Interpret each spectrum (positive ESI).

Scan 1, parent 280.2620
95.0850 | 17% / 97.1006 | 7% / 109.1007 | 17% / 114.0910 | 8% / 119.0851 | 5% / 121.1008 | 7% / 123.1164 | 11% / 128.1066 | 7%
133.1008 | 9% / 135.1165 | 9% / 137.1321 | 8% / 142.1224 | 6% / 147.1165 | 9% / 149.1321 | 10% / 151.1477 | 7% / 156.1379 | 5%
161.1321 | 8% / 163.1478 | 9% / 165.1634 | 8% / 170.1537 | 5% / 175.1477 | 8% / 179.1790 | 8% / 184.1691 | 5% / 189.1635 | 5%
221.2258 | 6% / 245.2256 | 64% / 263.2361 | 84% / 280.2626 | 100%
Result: Composition C18H34NO+; not identified further. tR 847 s.
Assigned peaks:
m/z 95.0850 C7H11+
m/z 97.1006 C7H13+
m/z 109.1007 C8H13+
m/z 114.0910 C6H12NO+
m/z 119.0851 C9H11+
m/z 121.1008 C9H13+
m/z 123.1164 C9H15+
m/z 128.1066 C7H14NO+
m/z 133.1008 C10H13+
m/z 135.1165 C10H15+
m/z 137.1321 C10H17+
m/z 142.1224 C8H16NO+
m/z 147.1165 C11H15+
m/z 149.1321 C11H17+
m/z 151.1477 C11H19+
m/z 156.1379 C9H18NO+
m/z 163.1478 C12H19+
m/z 165.1634 C12H21+
m/z 170.1537 C10H20NO+
m/z 179.1790 C13H23+
m/z 184.1691 C11H22NO+ loss of C7H12
m/z 221.2258 C16H29+ loss of C2H5NO
m/z 245.2256 C18H29+ loss of H2O + NH3
m/z 263.2361 C18H31O+ loss of NH3
m/z 280.2626 C18H34NO+ precursor

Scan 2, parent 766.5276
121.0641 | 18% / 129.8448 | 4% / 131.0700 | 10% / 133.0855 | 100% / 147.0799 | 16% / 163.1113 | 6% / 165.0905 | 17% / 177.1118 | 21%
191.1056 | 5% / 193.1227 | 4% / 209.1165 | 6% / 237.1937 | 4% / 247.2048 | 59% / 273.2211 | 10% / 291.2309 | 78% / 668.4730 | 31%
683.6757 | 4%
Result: Composition C39H76NO13+; not identified further. Likely class: Phenol ethers. tR 866 s.
Assigned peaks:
m/z 121.0641 C8H9O+
m/z 131.0700 C6H11O3+
m/z 133.0855 C6H13O3+
m/z 147.0799 C10H11O+
m/z 163.1113 C11H15O+
m/z 165.0905 C10H13O2+
m/z 177.1118 C8H17O4+
m/z 191.1056 C12H15O2+
m/z 193.1227 C12H17O2+
m/z 209.1165 C12H17O3+
m/z 247.2048 C17H27O+
m/z 273.2211 C19H29O+
m/z 291.2309 C19H31O2+
m/z 668.4730 C37H66NO9+ loss of C2H10O4

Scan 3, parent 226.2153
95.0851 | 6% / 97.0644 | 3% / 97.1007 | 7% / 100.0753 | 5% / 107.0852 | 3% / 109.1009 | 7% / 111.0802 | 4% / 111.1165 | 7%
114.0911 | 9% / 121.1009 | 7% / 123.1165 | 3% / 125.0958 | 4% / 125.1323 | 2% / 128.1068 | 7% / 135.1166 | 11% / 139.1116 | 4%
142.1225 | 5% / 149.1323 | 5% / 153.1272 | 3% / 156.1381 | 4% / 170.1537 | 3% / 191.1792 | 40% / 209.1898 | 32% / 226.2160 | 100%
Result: Composition C14H28NO+; not identified further. Likely class: Fatty Acyls. tR 871 s.
Assigned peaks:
m/z 95.0851 C7H11+
m/z 97.0644 C6H9O+
m/z 97.1007 C7H13+
m/z 100.0753 C5H10NO+
m/z 107.0852 C8H11+
m/z 109.1009 C8H13+
m/z 111.0802 C7H11O+
m/z 111.1165 C8H15+
m/z 114.0911 C6H12NO+
m/z 121.1009 C9H13+
m/z 123.1165 C9H15+
m/z 125.0958 C8H13O+
m/z 125.1323 C9H17+
m/z 128.1068 C7H14NO+ loss of C7H14
m/z 139.1116 C9H15O+ loss of C5H13N
m/z 142.1225 C8H16NO+ loss of C6H12
m/z 149.1323 C11H17+ loss of C3H11NO
m/z 153.1272 C10H17O+ loss of C4H11N
m/z 156.1381 C9H18NO+ loss of C5H10
m/z 170.1537 C10H20NO+ loss of C4H8
m/z 191.1792 C14H23+ loss of H2O + NH3
m/z 209.1898 C14H25O+ loss of NH3
m/z 226.2160 C14H28NO+ precursor

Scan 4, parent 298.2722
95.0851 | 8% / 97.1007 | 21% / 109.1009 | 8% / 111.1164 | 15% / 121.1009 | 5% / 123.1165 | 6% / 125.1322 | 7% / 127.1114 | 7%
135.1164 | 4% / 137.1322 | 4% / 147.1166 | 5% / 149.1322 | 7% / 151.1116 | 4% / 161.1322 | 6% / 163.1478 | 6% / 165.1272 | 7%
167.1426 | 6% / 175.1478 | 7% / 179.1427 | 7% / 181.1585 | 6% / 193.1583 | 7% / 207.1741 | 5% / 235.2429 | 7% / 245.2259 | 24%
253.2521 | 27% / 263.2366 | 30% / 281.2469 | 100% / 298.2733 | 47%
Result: Composition C18H36NO2+; not identified further. tR 884 s.
Assigned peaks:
m/z 95.0851 C7H11+
m/z 97.1007 C7H13+
m/z 109.1009 C8H13+
m/z 111.1164 C8H15+
m/z 121.1009 C9H13+
m/z 123.1165 C9H15+
m/z 125.1322 C9H17+
m/z 127.1114 C8H15O+
m/z 135.1164 C10H15+
m/z 137.1322 C10H17+
m/z 147.1166 C11H15+
m/z 149.1322 C11H17+
m/z 151.1116 C10H15O+
m/z 161.1322 C12H17+
m/z 163.1478 C12H19+
m/z 167.1426 C11H19O+
m/z 181.1585 C12H21O+
m/z 245.2259 C18H29+ loss of 2 H2O + NH3
m/z 253.2521 C17H33O+ loss of CH3NO
m/z 263.2366 C18H31O+ loss of H2O + NH3
m/z 281.2469 C18H33O2+ loss of NH3
m/z 298.2733 C18H36NO2+ precursor

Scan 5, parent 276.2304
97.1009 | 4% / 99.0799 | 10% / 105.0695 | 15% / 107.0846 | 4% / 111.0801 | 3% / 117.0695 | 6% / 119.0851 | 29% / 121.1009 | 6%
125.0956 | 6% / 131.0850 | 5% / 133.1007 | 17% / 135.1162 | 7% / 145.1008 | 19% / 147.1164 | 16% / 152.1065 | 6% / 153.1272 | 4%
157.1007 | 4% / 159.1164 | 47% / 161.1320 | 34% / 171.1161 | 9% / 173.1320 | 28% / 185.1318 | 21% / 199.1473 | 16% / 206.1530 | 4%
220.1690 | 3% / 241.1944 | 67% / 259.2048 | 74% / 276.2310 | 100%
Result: Composition C18H30NO+; not identified further. tR 919 s.
Assigned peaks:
m/z 97.1009 C7H13+
m/z 99.0799 C6H11O+
m/z 105.0695 C8H9+
m/z 107.0846 C8H11+
m/z 111.0801 C7H11O+
m/z 117.0695 C9H9+
m/z 119.0851 C9H11+
m/z 121.1009 C9H13+
m/z 125.0956 C8H13O+
m/z 131.0850 C10H11+
m/z 133.1007 C10H13+
m/z 135.1162 C10H15+
m/z 145.1008 C11H13+
m/z 147.1164 C11H15+
m/z 152.1065 C9H14NO+
m/z 153.1272 C10H17O+
m/z 159.1164 C12H15+
m/z 161.1320 C12H17+
m/z 173.1320 C13H17+
m/z 199.1473 C15H19+ loss of C3H11NO
m/z 206.1530 C13H20NO+ loss of C5H10
m/z 220.1690 C14H22NO+ loss of C4H8
m/z 241.1944 C18H25+ loss of H2O + NH3
m/z 259.2048 C18H27O+ loss of NH3
m/z 276.2310 C18H30NO+ precursor

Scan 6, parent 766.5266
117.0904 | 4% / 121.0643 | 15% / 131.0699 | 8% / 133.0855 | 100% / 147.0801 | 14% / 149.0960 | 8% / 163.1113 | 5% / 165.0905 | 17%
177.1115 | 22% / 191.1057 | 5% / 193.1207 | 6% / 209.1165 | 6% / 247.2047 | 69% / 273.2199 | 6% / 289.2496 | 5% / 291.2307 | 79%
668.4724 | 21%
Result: Composition C39H76NO13+; not identified further. Likely class: Phenol ethers. tR 932 s.
Assigned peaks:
m/z 117.0904 C6H13O2+
m/z 121.0643 C8H9O+
m/z 131.0699 C6H11O3+
m/z 133.0855 C6H13O3+
m/z 147.0801 C10H11O+
m/z 149.0960 C10H13O+
m/z 163.1113 C11H15O+
m/z 165.0905 C10H13O2+
m/z 177.1115 C8H17O4+
m/z 191.1057 C12H15O2+
m/z 209.1165 C12H17O3+
m/z 247.2047 C17H27O+
m/z 273.2199 C19H29O+
m/z 291.2307 C19H31O2+
m/z 668.4724 C37H66NO9+ loss of C2H10O4

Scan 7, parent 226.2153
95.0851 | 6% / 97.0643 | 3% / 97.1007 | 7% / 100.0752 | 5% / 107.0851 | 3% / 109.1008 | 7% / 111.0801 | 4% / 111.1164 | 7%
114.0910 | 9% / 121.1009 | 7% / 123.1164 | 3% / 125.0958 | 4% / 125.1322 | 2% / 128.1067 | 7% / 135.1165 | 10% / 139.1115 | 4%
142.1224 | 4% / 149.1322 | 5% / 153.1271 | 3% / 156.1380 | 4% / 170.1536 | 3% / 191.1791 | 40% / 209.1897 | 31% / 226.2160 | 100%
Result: Composition C14H28NO+; not identified further. Likely class: Fatty Acyls. tR 939 s.
Assigned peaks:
m/z 95.0851 C7H11+
m/z 97.0643 C6H9O+
m/z 97.1007 C7H13+
m/z 100.0752 C5H10NO+
m/z 107.0851 C8H11+
m/z 109.1008 C8H13+
m/z 111.0801 C7H11O+
m/z 111.1164 C8H15+
m/z 114.0910 C6H12NO+
m/z 121.1009 C9H13+
m/z 123.1164 C9H15+
m/z 125.0958 C8H13O+
m/z 125.1322 C9H17+
m/z 128.1067 C7H14NO+ loss of C7H14
m/z 139.1115 C9H15O+ loss of C5H13N
m/z 142.1224 C8H16NO+ loss of C6H12
m/z 149.1322 C11H17+ loss of C3H11NO
m/z 153.1271 C10H17O+ loss of C4H11N
m/z 156.1380 C9H18NO+ loss of C5H10
m/z 170.1536 C10H20NO+ loss of C4H8
m/z 191.1791 C14H23+ loss of H2O + NH3
m/z 209.1897 C14H25O+ loss of NH3
m/z 226.2160 C14H28NO+ precursor

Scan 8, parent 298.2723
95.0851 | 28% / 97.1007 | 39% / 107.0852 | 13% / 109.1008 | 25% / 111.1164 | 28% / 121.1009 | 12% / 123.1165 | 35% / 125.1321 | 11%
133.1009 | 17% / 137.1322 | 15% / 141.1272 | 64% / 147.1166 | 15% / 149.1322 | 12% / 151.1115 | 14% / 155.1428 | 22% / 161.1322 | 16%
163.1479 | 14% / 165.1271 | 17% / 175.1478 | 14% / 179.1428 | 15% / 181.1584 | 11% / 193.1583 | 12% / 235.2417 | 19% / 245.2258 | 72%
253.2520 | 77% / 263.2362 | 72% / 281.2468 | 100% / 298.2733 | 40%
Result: Composition C18H36NO2+; not identified further. tR 941 s.
Assigned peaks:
m/z 95.0851 C7H11+
m/z 97.1007 C7H13+
m/z 107.0852 C8H11+
m/z 109.1008 C8H13+
m/z 111.1164 C8H15+
m/z 121.1009 C9H13+
m/z 123.1165 C9H15+
m/z 125.1321 C9H17+
m/z 133.1009 C10H13+
m/z 137.1322 C10H17+
m/z 141.1272 C9H17O+
m/z 147.1166 C11H15+
m/z 149.1322 C11H17+
m/z 151.1115 C10H15O+
m/z 155.1428 C10H19O+
m/z 161.1322 C12H17+
m/z 163.1479 C12H19+
m/z 181.1584 C12H21O+
m/z 235.2417 C17H31+ loss of CH5NO2
m/z 245.2258 C18H29+ loss of 2 H2O + NH3
m/z 253.2520 C17H33O+ loss of CH3NO
m/z 263.2362 C18H31O+ loss of H2O + NH3
m/z 281.2468 C18H33O2+ loss of NH3
m/z 298.2733 C18H36NO2+ precursor

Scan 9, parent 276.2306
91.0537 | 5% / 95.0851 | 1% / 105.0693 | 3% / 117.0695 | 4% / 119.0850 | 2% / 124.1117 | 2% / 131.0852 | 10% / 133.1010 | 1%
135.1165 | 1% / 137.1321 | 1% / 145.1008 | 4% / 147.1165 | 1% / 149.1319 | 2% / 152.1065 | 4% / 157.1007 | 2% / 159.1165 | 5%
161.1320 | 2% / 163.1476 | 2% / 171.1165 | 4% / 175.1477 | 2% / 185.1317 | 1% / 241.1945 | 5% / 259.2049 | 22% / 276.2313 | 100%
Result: Ion C18H30NO+, likely [M+H]+ of C18H29NO; structure open. tR 992 s.
Assigned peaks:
m/z 91.0537 C7H7+
m/z 95.0851 C7H11+
m/z 105.0693 C8H9+
m/z 117.0695 C9H9+
m/z 119.0850 C9H11+
m/z 124.1117 C8H14N+
m/z 131.0852 C10H11+
m/z 133.1010 C10H13+
m/z 135.1165 C10H15+
m/z 137.1321 C10H17+
m/z 145.1008 C11H13+
m/z 147.1165 C11H15+
m/z 149.1319 C11H17+
m/z 152.1065 C9H14NO+
m/z 159.1165 C12H15+
m/z 161.1320 C12H17+
m/z 163.1476 C12H19+
m/z 175.1477 C13H19+
m/z 241.1945 C18H25+ loss of H2O + NH3
m/z 259.2049 C18H27O+ loss of NH3
m/z 276.2313 C18H30NO+ precursor
Ranked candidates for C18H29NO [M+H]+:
12-phenyldodecanamide, NC(=O)CCCCCCCCCCCc1ccccc1, p=0.24
other, p=0.76

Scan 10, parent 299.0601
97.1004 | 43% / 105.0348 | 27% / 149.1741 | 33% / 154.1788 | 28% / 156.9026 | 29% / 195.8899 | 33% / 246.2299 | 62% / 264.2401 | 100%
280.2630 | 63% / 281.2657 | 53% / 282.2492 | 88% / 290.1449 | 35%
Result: No annotation. tR 1009 s.

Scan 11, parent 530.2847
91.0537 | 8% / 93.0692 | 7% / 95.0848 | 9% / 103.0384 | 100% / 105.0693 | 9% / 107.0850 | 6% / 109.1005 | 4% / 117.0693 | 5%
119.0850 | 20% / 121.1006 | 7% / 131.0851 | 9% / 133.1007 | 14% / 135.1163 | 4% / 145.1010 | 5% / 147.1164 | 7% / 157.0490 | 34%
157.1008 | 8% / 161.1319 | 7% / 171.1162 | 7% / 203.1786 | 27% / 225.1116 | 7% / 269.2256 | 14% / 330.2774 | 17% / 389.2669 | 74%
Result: Ion C26H45NO8P+, likely [M+H]+ of C26H44NO8P; structure open. Likely class: Glycerophospholipids. tR 1015 s.
Assigned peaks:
m/z 91.0537 C7H7+
m/z 93.0692 C7H9+
m/z 95.0848 C7H11+
m/z 103.0384 C4H7O3+
m/z 105.0693 C8H9+
m/z 107.0850 C8H11+
m/z 109.1005 C8H13+
m/z 117.0693 C9H9+
m/z 119.0850 C9H11+
m/z 121.1006 C9H13+
m/z 131.0851 C10H11+
m/z 133.1007 C10H13+
m/z 135.1163 C10H15+
m/z 145.1010 C11H13+
m/z 147.1164 C11H15+
m/z 157.0490 C7H9O4+
m/z 157.1008 C12H13+
m/z 161.1319 C12H17+
m/z 171.1162 C13H15+
m/z 203.1786 C15H23+
m/z 225.1116 C12H17O4+
m/z 269.2256 C20H29+
m/z 330.2774 C22H36NO+
m/z 389.2669 C24H37O4+
Ranked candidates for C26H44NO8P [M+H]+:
CCCCCC=CCC=CCC=CCC=CCCCC(=O)OCC(COP(=O)(O)OCCN)OC=O (in silico), p=0.07
CCCCCC=CCC=CCC=CCC=CCCCC(=O)OC(COC=O)COP(=O)(O)OCCN (in silico), p=0.06
other, p=0.87

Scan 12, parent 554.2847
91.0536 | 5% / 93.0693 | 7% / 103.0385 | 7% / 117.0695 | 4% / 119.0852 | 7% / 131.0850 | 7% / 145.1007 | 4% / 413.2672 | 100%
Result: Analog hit: LPE 22:6 | [M+H]+ | delta +27.9949 | +CO. Formula C28H44NO8P, [M+H]+. The scaffold is a hypothesis. tR 1018 s.
Assigned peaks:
m/z 91.0536 C7H7+
m/z 93.0693 C7H9+
m/z 117.0695 C9H9+
m/z 119.0852 C9H11+
m/z 131.0850 C10H11+
m/z 145.1007 C11H13+
m/z 413.2672 C26H37O4+

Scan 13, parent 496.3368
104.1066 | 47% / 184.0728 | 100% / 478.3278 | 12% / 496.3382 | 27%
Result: [M+H]+ of LPC 16:0, C24H50NO7P (rule-based lipid annotation). tR 1145 s.
Assigned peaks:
m/z 104.1066 C5H14NO+
m/z 184.0728 C5H15NO4P+
m/z 478.3278 C24H49NO6P+ loss of H2O
m/z 496.3382 C24H51NO7P+ precursor

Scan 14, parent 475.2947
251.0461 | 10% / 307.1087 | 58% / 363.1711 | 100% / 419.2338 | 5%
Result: Ion C28H44O4P+, likely [M+H]+ of C28H43O4P; structure open. Likely class: Organic phosphoric acids and derivatives. tR 1169 s.
Assigned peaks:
m/z 251.0461 C12H12O4P+
m/z 307.1087 C16H20O4P+
m/z 363.1711 C20H28O4P+
m/z 419.2338 C24H36O4P+ loss of C4H8
Ranked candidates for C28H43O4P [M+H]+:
bis(2,4-ditert-butylphenyl) hydrogen phosphate, CC(C)(C)c1ccc(OP(=O)(O)Oc2ccc(C(C)(C)C)cc2C(C)(C)C)c(C(C)(C)C)c1, p=0.36
other, p=0.64

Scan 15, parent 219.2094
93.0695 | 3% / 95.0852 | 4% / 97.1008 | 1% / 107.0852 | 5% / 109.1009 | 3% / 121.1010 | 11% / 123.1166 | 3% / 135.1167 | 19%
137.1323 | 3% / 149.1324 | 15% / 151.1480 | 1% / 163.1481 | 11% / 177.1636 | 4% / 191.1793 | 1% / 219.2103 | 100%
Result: Composition C16H27+; not identified further. tR 1179 s.
Assigned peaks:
m/z 93.0695 C7H9+
m/z 95.0852 C7H11+
m/z 97.1008 C7H13+
m/z 107.0852 C8H11+
m/z 109.1009 C8H13+
m/z 121.1010 C9H13+ loss of C7H14
m/z 123.1166 C9H15+ loss of C7H12
m/z 135.1167 C10H15+ loss of C6H12
m/z 137.1323 C10H17+ loss of C6H10
m/z 149.1324 C11H17+ loss of C5H10
m/z 151.1480 C11H19+ loss of C5H8
m/z 163.1481 C12H19+ loss of C4H8
m/z 177.1636 C13H21+ loss of C3H6
m/z 191.1793 C14H23+ loss of C2H4
m/z 219.2103 C16H27+ precursor

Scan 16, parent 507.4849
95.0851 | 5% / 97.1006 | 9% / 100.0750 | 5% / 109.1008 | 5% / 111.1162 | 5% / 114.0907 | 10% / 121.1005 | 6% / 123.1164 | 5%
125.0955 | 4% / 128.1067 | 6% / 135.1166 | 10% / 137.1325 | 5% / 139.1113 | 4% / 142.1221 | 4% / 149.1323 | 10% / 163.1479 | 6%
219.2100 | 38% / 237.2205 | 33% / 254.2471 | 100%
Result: Composition C32H63N2O2+; not identified further. tR 1183 s.
Assigned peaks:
m/z 95.0851 C7H11+
m/z 97.1006 C7H13+
m/z 100.0750 C5H10NO+
m/z 109.1008 C8H13+
m/z 111.1162 C8H15+
m/z 114.0907 C6H12NO+
m/z 121.1005 C9H13+
m/z 123.1164 C9H15+
m/z 125.0955 C8H13O+
m/z 128.1067 C7H14NO+
m/z 135.1166 C10H15+
m/z 137.1325 C10H17+
m/z 139.1113 C9H15O+
m/z 142.1221 C8H16NO+
m/z 149.1323 C11H17+
m/z 163.1479 C12H19+
m/z 219.2100 C16H27+
m/z 237.2205 C16H29O+
m/z 254.2471 C16H32NO+

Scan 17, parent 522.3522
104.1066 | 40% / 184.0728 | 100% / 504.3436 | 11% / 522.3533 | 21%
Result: Fragments are those of a lysophosphatidylcholine. Mass fits LPC 18:1, C26H52NO7P, as [M+H]+. tR 1190 s.
Assigned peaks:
m/z 104.1066 C5H14NO+
m/z 184.0728 C5H15NO4P+
m/z 504.3436 C26H51NO6P+ loss of H2O
m/z 522.3533 C26H53NO7P+ precursor

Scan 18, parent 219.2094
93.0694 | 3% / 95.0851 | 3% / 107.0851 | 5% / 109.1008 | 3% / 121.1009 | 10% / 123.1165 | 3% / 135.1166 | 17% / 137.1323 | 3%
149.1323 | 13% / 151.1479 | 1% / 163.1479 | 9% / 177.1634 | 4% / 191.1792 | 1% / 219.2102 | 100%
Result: Composition C16H27+; not identified further. tR 1239 s.
Assigned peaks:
m/z 93.0694 C7H9+
m/z 95.0851 C7H11+
m/z 107.0851 C8H11+
m/z 109.1008 C8H13+
m/z 121.1009 C9H13+ loss of C7H14
m/z 123.1165 C9H15+ loss of C7H12
m/z 135.1166 C10H15+ loss of C6H12
m/z 137.1323 C10H17+ loss of C6H10
m/z 149.1323 C11H17+ loss of C5H10
m/z 151.1479 C11H19+ loss of C5H8
m/z 163.1479 C12H19+ loss of C4H8
m/z 177.1634 C13H21+ loss of C3H6
m/z 191.1792 C14H23+ loss of C2H4
m/z 219.2102 C16H27+ precursor

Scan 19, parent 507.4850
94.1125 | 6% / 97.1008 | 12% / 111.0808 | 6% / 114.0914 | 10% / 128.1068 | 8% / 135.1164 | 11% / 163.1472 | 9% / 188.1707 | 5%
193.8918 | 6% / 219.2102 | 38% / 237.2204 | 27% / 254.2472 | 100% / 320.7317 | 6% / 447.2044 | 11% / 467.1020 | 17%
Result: Composition C32H63N2O2+; not identified further. tR 1253 s.
Assigned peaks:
m/z 97.1008 C7H13+
m/z 111.0808 C7H11O+
m/z 114.0914 C6H12NO+
m/z 128.1068 C7H14NO+
m/z 135.1164 C10H15+
m/z 163.1472 C12H19+
m/z 219.2102 C16H27+
m/z 237.2204 C16H29O+
m/z 254.2472 C16H32NO+

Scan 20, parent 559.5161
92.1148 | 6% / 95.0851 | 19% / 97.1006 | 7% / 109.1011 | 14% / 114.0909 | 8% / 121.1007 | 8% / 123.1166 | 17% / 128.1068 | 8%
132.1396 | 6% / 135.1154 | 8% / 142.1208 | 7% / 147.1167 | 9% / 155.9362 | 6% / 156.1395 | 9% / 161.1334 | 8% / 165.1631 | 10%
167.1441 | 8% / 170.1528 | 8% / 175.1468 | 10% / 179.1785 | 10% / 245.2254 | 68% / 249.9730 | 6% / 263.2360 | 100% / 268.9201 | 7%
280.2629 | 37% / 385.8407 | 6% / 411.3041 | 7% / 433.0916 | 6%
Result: Composition C36H67N2O2+; not identified further. tR 1275 s.
Assigned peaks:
m/z 95.0851 C7H11+
m/z 97.1006 C7H13+
m/z 109.1011 C8H13+
m/z 114.0909 C6H12NO+
m/z 121.1007 C9H13+
m/z 123.1166 C9H15+
m/z 128.1068 C7H14NO+
m/z 147.1167 C11H15+
m/z 165.1631 C12H21+
m/z 170.1528 C10H20NO+
m/z 175.1468 C13H19+
m/z 179.1785 C13H23+
m/z 245.2254 C18H29+
m/z 263.2360 C18H31O+
m/z 280.2629 C18H34NO+

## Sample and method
Source: Homo sapiens
MS platform: LTQ Orbitrap Velos
Method: lipidomics, positive mode
Material: Calu-3 2B4 cells
Time: 7 hours
Treatment: MERS-CoV delta4b mutant infection
Title: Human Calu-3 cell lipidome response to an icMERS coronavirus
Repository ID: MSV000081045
